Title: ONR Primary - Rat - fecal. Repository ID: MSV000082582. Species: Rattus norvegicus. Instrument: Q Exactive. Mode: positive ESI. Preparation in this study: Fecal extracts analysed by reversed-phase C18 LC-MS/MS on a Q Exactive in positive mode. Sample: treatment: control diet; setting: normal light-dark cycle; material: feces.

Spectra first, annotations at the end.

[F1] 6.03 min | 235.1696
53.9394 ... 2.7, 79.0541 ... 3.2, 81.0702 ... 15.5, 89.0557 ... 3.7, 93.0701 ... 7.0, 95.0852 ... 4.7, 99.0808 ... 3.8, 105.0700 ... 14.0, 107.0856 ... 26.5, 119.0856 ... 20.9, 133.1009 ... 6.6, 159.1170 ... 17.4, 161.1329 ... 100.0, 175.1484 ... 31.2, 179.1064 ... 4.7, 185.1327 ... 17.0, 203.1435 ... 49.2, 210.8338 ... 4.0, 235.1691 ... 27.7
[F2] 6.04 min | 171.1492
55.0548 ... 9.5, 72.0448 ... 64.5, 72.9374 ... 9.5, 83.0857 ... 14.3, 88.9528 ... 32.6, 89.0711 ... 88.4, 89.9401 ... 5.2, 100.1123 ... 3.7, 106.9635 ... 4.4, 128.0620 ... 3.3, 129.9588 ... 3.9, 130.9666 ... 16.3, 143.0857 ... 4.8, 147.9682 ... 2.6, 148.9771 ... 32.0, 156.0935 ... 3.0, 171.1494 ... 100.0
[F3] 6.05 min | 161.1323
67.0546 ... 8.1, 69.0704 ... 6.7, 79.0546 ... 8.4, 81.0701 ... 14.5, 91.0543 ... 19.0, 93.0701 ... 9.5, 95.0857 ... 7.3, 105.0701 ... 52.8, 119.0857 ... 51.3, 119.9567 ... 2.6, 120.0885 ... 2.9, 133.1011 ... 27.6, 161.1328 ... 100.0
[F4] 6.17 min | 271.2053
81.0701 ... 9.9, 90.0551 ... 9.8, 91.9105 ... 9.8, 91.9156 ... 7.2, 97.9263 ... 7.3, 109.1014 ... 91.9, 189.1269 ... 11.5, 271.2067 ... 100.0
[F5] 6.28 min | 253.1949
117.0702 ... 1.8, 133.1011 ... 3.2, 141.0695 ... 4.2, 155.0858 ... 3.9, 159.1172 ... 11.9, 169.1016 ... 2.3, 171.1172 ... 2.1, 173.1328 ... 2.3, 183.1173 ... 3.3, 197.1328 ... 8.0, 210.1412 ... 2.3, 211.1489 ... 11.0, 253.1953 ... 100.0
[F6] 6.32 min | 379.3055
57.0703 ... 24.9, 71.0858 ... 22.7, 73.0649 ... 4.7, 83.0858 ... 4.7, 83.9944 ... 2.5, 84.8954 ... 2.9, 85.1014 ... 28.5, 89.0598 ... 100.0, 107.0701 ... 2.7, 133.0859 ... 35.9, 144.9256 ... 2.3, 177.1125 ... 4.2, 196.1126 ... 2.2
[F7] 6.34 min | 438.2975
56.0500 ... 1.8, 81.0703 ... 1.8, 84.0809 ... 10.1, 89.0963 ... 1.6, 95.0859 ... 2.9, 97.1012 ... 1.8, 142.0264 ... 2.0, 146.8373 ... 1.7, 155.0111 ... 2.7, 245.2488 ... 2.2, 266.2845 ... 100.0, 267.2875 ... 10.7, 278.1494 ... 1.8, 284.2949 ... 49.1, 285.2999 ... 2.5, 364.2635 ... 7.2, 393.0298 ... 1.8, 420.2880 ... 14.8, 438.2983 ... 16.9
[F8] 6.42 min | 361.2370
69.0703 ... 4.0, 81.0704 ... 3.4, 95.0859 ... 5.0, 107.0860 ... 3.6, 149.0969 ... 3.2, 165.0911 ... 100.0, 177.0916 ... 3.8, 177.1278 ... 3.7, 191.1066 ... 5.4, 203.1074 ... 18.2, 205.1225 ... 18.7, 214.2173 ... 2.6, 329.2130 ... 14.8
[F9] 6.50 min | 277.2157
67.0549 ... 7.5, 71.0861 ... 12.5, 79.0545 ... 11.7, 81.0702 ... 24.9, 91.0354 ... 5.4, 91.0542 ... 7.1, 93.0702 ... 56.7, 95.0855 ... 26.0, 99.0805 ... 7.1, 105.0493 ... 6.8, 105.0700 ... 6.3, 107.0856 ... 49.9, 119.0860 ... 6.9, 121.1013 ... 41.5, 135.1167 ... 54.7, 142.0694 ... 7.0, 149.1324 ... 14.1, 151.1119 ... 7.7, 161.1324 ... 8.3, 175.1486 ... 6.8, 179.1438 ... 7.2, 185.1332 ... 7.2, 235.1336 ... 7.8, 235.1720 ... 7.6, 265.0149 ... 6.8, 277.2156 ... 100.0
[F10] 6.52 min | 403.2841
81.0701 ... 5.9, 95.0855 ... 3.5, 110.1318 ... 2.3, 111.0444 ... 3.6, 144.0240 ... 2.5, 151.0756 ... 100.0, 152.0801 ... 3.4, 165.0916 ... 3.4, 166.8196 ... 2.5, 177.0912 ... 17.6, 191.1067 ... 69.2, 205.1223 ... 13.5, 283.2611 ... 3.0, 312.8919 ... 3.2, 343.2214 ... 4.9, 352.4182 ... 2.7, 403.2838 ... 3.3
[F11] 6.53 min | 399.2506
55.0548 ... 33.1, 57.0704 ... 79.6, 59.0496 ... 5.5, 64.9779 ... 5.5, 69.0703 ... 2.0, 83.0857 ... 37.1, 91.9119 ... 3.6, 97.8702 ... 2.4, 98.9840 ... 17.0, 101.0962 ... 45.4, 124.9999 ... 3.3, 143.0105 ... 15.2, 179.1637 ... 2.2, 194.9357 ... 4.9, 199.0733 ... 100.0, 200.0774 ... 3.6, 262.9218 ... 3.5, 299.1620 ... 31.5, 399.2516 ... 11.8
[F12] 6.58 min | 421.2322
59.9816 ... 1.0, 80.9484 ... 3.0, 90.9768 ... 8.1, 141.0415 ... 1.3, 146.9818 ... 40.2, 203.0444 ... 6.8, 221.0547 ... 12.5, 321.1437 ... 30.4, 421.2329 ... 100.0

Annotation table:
F1 (235.1696): Composition C15H23O2+; not identified further.
Fragment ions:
- 81.0702 C6H9+
- 93.0701 C7H9+
- 95.0852 C7H11+
- 105.0700 C8H9+
- 107.0856 C8H11+
- 119.0856 C9H11+
- 133.1009 C10H13+
- 159.1170 C12H15+ (loss of C3H8O2)
- 161.1329 C12H17+ (loss of C3H6O2)
- 175.1484 C13H19+ (loss of C2H4O2)
- 179.1064 C11H15O2+ (loss of C4H8)
- 185.1327 C14H17+ (loss of CH6O2)
- 203.1435 C14H19O+ (loss of CH4O)
- 235.1691 precursor
F2 (171.1492): Composition C9H19N2O+; not identified further.
Fragment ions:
- 55.0548 C4H7+
- 72.0448 C3H6NO+ (loss of C6H13N)
- 83.0857 C6H11+ (loss of C3H8N2O)
- 89.0711 C3H9N2O+ (loss of C6H10)
- 100.1123 C6H14N+ (loss of C3H5NO)
- 171.1494 precursor
Candidates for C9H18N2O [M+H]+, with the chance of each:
- 37% 3-Cyclohexyl-1,1-dimethylurea, CN(C)C(=O)NC1CCCCC1
- 63% something else
F3 (161.1323): Composition C12H17+; not identified further.
Fragment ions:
- 67.0546 C5H7+ (loss of C7H10)
- 69.0704 C5H9+ (loss of C7H8)
- 79.0546 C6H7+ (loss of C6H10)
- 81.0701 C6H9+ (loss of C6H8)
- 91.0543 C7H7+ (loss of C5H10)
- 93.0701 C7H9+ (loss of C5H8)
- 95.0857 C7H11+ (loss of C5H6)
- 105.0701 C8H9+ (loss of C4H8)
- 119.0857 C9H11+ (loss of C3H6)
- 133.1011 C10H13+ (loss of C2H4)
- 161.1328 precursor
F4 (271.2053): Composition C19H27O+; not identified further. Confidence 0.96.
Fragment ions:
- 81.0701 C6H9+
- 109.1014 C8H13+
- 189.1269 C13H17O+ (loss of C6H10)
- 271.2067 precursor
F5 (253.1949): Composition C19H25+; not identified further.
Fragment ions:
- 117.0702 C9H9+
- 133.1011 C10H13+
- 141.0695 C11H9+
- 155.0858 C12H11+ (loss of C7H14)
- 159.1172 C12H15+ (loss of C7H10)
- 169.1016 C13H13+ (loss of C6H12)
- 171.1172 C13H15+ (loss of C6H10)
- 173.1328 C13H17+ (loss of C6H8)
- 183.1173 C14H15+ (loss of C5H10)
- 197.1328 C15H17+ (loss of C4H8)
- 210.1412 C16H18+•
- 211.1489 C16H19+ (loss of C3H6)
- 253.1953 precursor
F6 (379.3055): Composition C20H43O6+; not identified further. Likely class: Organooxygen compounds.
Fragment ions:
- 57.0703 C4H9+
- 71.0858 C5H11+
- 73.0649 C4H9O+
- 83.0858 C6H11+
- 85.1014 C6H13+
- 89.0598 C4H9O2+
- 133.0859 C6H13O3+
- 177.1125 C8H17O4+
F7 (438.2975): LPE O-16:1, C21H44NO6P, [M+H]+ (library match). (ether lysophosphatidylethanolamine).
Fragment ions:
- 81.0703 C6H9+
- 84.0809 C5H10N+
- 95.0859 C7H11+
- 97.1012 C7H13+
- 142.0264 C2H9NO4P+
- 155.0111 C3H8O5P+
- 266.2845 C18H36N+
- 284.2949 C18H38NO+
- 420.2880 C21H43NO5P+ (loss of H2O)
- 438.2983 precursor
F8 (361.2370): Likely formula C22H32O4 ([M+H]+, ion C22H33O4+). Likely class: Benzopyrans.
Fragment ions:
- 69.0703 C5H9+
- 95.0859 C7H11+
- 165.0911 C10H13O2+
- 191.1066 C12H15O2+
- 203.1074 C13H15O2+
- 205.1225 C13H17O2+
- 329.2130 C21H29O3+ (loss of CH4O)
Candidates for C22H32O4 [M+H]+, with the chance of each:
- 19% COC(=O)CCC(C)=CCCC1(C)CCc2c(C)c(O)c(C)c(C)c2O1 (in silico)
- 81% something else
F9 (277.2157): Composition C18H29O2+; not identified further.
Fragment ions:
- 67.0549 C5H7+
- 71.0861 C5H11+
- 79.0545 C6H7+
- 81.0702 C6H9+
- 91.0542 C7H7+
- 93.0702 C7H9+
- 95.0855 C7H11+
- 99.0805 C6H11O+
- 105.0700 C8H9+
- 107.0856 C8H11+
- 119.0860 C9H11+
- 121.1013 C9H13+
- 135.1167 C10H15+
- 149.1324 C11H17+
- 151.1119 C10H15O+
- 161.1324 C12H17+
- 175.1486 C13H19+
- 179.1438 C12H19O+ (loss of C6H10O)
- 277.2156 precursor
F10 (403.2841): Composition C25H39O4+; not identified further. Confidence 1.00.
Fragment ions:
- 81.0701 C6H9+
- 151.0756 C9H11O2+
- 177.0912 C11H13O2+
- 191.1067 C12H15O2+
- 205.1223 C13H17O2+
- 403.2838 precursor
F11 (399.2506): Composition C18H40O7P+; not identified further. Likely class: Organic phosphoric acids and derivatives.
Fragment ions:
- 55.0548 C4H7+
- 57.0704 C4H9+
- 59.0496 C3H7O+
- 83.0857 C6H11+
- 98.9840 H4O4P+
- 101.0962 C6H13O+
- 143.0105 C2H8O5P+
- 199.0733 C6H16O5P+
- 299.1620 C12H28O6P+
- 399.2516 precursor
F12 (421.2322): Likely formula C18H39O7P ([M+Na]+, ion C18H39NaO7P+). Likely class: Organic phosphoric acids and derivatives. Confidence 0.99.
Fragment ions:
- 146.9818 C2H5NaO4P+
- 203.0444 C6H13NaO4P+
- 221.0547 C6H15NaO5P+
- 321.1437 C12H27NaO6P+
- 421.2329 precursor
Candidates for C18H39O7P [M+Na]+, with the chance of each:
- 17% Tri(butoxyethyl)phosphate, CCCCOCCOP(=O)(OCCOCCCC)OCCOCCCC
- 83% something else
